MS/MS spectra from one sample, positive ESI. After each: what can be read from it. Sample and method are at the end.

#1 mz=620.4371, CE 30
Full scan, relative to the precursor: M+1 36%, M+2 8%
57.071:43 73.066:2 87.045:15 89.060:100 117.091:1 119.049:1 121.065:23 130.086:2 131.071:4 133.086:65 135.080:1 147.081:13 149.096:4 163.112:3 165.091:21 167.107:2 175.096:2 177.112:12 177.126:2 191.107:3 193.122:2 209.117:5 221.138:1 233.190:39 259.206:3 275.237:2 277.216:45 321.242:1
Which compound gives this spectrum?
Fragments: 277.216 C18H29O2+, 233.190 C16H25O+, 133.086 C6H13O3+, 121.065 C8H9O+, 89.060 C4H9O2+, 57.071 C4H9+. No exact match. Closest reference: Nonoxynol-9, CCCCCCCCCc1ccc(OCCOCCOCCOCCOCCOCCOCCOCCOCCO)cc1 ([M+NH4]+ 634.4525), shifted by -14.0157 (-CH2). 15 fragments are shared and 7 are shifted. Likely C32H58O10, observed as [M+NH4]+. Reads as one CH2 fewer (demethylated form or lower homolog). Treat the relationship as a lead only. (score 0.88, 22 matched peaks). It comes off at 0.6 min.

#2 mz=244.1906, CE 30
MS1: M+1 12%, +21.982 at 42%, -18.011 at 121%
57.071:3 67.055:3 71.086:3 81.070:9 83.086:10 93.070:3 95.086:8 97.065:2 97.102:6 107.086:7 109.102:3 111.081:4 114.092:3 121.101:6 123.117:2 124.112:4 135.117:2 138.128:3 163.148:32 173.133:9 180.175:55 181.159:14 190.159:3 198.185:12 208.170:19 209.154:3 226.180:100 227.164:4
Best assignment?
C13H26NO3+; most likely C13H25NO3 as [M+H]+. No structure assigned. Likely class: Fatty Acyls. Estimated probability 0.99. It comes off at 1.0 min.
Chance of each structure for C13H25NO3 [M+H]+: 13-amino-13-oxotridecanoic acid, NC(=O)CCCCCCCCCCCC(=O)O (in silico) (21%); none of these (79%)

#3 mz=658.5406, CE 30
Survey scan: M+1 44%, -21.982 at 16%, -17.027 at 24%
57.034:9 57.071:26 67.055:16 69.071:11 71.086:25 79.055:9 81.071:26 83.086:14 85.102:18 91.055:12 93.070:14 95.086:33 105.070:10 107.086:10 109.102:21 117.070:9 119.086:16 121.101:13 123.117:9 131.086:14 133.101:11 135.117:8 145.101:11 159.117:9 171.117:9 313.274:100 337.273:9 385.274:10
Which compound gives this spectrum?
C41H72NO5+; most likely C41H68O5 as [M+NH4]+. No structure assigned. Estimated probability 0.98. It comes off at 0.5 min.

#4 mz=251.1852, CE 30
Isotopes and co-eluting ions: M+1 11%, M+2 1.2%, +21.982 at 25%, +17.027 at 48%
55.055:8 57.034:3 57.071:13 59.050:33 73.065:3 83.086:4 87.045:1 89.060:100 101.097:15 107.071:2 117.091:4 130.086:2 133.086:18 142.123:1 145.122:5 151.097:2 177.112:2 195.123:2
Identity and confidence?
[M+H]+, C12H26O5, CCCCOCCOCCOCCOCCO, Tetraethyleneglycol monobutyl ether [level 2]. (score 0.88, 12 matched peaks). It comes off at 0.6 min.

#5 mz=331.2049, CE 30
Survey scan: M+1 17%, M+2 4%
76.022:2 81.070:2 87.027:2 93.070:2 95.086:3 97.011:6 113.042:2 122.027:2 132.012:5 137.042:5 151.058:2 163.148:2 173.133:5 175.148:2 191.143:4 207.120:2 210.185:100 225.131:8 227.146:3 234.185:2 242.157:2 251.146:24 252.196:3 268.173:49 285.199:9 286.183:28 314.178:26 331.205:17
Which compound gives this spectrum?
The ion is C16H31N2O3S+. Likely class: Carboxylic acids and derivatives. Estimated probability 0.96. It comes off at 0.6 min.

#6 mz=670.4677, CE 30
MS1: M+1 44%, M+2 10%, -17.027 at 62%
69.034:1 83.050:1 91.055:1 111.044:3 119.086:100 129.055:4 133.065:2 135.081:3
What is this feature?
Tentative composition C40H64NO7+. Estimated probability 0.77. It comes off at 0.5 min.

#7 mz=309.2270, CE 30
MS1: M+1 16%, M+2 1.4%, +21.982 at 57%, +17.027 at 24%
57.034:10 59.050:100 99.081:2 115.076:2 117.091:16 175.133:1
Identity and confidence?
C15H33O6+; most likely C15H32O6 as [M+H]+. No structure assigned. Likely class: Organooxygen compounds. Estimated probability 1.00. It comes off at 0.6 min.
Chance of each structure for C15H32O6 [M+H]+: PPG (5), CC(O)COC(C)COC(C)COC(C)COC(C)CO (28%); CC(O)COCC(C)OC(C)COCC(C)OC(C)CO (8%); CC(O)COC(C)COCC(C)OCC(C)OCC(C)O (4%); OCCCOCCCOCCCOCCCOCCCO (3%); none of these (57%)

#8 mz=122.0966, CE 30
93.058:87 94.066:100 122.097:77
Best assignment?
C8H12N+; most likely C8H11N as [M+H]+. No structure assigned. Estimated probability 0.97. It comes off at 0.5 min.
Chance of each structure for C8H11N [M+H]+: N-ethylaniline, CCNc1ccccc1 (35%); Propylpyridine, CCCc1ccccn1 (20%); 5-Ethyl-2-methylpyridine, CCc1ccc(C)nc1 (19%); none of these (26%)

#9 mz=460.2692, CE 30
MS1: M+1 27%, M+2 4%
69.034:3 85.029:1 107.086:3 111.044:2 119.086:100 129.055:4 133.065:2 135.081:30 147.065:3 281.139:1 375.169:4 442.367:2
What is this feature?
Assigned ions: 135.081 C9H11O+, 129.055 C6H9O3+, 119.086 C9H11+. Level 4: C26H38NO6+. It comes off at 0.7 min.

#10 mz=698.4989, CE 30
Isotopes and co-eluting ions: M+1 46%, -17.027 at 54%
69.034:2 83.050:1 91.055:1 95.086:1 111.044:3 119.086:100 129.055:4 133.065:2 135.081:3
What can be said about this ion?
C42H68NO7+ fits the precursor and fragments; [M+H]+ of C42H67NO7. Structure not assigned. It comes off at 0.5 min.

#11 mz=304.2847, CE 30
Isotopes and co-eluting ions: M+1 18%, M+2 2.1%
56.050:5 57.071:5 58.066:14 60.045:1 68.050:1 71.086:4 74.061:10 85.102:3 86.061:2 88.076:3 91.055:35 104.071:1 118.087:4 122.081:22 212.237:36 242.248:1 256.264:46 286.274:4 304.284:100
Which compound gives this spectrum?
Assigned ions: 256.264 C16H34NO+, 212.237 C14H30N+, 91.055 C7H7+. The ion is C17H38NO3+. Likely class: Organonitrogen compounds. Estimated probability 0.95. It comes off at 0.6 min.

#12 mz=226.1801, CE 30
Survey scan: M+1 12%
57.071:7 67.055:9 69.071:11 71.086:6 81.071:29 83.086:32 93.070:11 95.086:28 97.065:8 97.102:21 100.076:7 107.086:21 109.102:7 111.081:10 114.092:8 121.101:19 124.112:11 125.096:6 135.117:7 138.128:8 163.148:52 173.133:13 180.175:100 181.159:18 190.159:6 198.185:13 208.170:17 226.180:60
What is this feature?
Fragments: 180.175 C12H22N+, 163.148 C12H19+, 97.102 C7H13+, 95.086 C7H11+, 83.086 C6H11+, 81.071 C6H9+. The ion is C13H24NO2+. Estimated probability 1.00. It comes off at 1.1 min.

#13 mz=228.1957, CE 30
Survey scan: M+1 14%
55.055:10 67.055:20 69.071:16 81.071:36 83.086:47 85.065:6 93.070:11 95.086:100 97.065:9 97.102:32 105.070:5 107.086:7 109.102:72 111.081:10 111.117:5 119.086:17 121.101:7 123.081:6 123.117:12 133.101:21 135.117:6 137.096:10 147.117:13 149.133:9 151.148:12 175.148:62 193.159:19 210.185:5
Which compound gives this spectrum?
The ion is C13H26NO2+. Likely class: Fatty Acyls. Estimated probability 1.00. It comes off at 0.5 min.

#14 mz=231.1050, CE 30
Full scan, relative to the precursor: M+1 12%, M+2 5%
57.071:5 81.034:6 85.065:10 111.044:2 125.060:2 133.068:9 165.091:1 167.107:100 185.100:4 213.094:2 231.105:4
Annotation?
Assigned ions: 167.107 C10H15O2+, 133.068 C6H13OS+, 85.065 C5H9O+, 81.034 C5H5O+, 57.071 C4H9+. Tentative composition C11H19O3S+. Estimated probability 0.83. It comes off at 0.6 min.

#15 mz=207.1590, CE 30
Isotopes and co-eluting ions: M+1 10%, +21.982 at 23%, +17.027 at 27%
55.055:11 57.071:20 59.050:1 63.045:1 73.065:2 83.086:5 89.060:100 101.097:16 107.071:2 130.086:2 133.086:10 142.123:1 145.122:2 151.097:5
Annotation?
Assigned ions: 101.097 C6H13O+, 89.060 C4H9O2+, 57.071 C4H9+, 55.055 C4H7+. [M+H]+ of C10H22O4: Triethylene glycol monobutyl ether, CCCCOCCOCCOCCO. Likely class: Organooxygen compounds. Estimated probability 0.92. It comes off at 0.5 min.
Chance of each structure for C10H22O4 [M+H]+: Triethylene glycol monobutyl ether, CCCCOCCOCCOCCO (92%); none of these (8%)

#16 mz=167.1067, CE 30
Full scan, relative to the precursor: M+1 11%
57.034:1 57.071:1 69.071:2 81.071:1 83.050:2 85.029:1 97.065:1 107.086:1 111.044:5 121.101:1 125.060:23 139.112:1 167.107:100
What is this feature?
The ion is C10H15O2+. Estimated probability 0.99. It comes off at 0.6 min.

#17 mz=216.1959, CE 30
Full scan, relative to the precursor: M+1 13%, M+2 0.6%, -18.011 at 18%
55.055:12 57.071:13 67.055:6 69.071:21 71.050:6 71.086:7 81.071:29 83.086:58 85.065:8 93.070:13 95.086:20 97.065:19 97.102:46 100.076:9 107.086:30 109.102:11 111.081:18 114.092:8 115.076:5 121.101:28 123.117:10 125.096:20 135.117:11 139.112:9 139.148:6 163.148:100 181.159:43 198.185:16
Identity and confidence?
The ion is C12H26NO2+. Estimated probability 1.00. It comes off at 0.6 min.

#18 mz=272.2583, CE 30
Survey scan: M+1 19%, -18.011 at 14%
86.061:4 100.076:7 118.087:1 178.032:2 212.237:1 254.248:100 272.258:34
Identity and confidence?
Main product ions: 254.248 C16H32NO+, 100.076 C5H10NO+. C16H34NO2+; most likely C16H33NO2 as [M+H]+. No structure assigned. Estimated probability 0.80. It comes off at 0.6 min.
Chance of each structure for C16H33NO2 [M+H]+: CCCCCCCCCCCCN1CCOC(O)C1 (in silico) (11%); none of these (89%)

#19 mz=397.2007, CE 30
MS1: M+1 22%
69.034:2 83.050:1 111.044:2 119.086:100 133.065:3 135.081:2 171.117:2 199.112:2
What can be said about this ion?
The ion is C24H29O5+. Estimated probability 0.96. It comes off at 0.5 min.

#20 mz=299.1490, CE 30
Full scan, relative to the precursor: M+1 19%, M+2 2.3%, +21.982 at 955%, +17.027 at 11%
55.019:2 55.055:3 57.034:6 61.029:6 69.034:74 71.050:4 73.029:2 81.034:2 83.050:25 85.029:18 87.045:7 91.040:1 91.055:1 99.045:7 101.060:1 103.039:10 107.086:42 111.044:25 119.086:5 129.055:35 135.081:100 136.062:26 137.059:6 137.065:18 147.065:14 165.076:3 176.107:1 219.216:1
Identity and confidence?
C15H23O6+; most likely C15H22O6 as [M+H]+. No structure assigned. Estimated probability 0.98. It comes off at 1.0 min.
Chance of each structure for C15H22O6 [M+H]+: Cc1ccc(C2OCC(O)C(C(O)C(O)CO)O2)cc1C (14%); Cc1ccc(C2OC(CO)C(O)C(C(O)CO)O2)cc1C (11%); Cc1ccc(C2OCC(O)C(C(O)C(O)CO)O2)c(C)c1 (5%); none of these (70%)

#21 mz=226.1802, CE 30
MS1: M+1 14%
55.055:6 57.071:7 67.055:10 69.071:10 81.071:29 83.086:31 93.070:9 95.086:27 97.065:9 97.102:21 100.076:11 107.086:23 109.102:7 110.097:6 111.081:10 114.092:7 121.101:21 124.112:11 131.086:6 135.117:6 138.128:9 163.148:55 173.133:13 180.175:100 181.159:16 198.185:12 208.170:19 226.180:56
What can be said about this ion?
Main product ions: 180.175 C12H22N+, 163.148 C12H19+, 83.086 C6H11+. The ion is C13H24NO2+. Estimated probability 1.00. It comes off at 0.6 min.

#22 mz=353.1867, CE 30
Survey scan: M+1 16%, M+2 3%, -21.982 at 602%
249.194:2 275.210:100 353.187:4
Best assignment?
The ion is C16H30N2NaO3S+. Likely class: Carboxylic acids and derivatives. This ion alone may not settle the call. Estimated probability 0.94. It comes off at 0.6 min.

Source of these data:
Sample origin: Mus musculus
Mass spectrometer: Thermo Q Exactive HF-X Orbitrap
Treatment: fed (control)
Material: Liver
Extract: acetonitrile/methanol/water 4/4/2
Genotype: wild type
Method: HILIC positive mode
Project: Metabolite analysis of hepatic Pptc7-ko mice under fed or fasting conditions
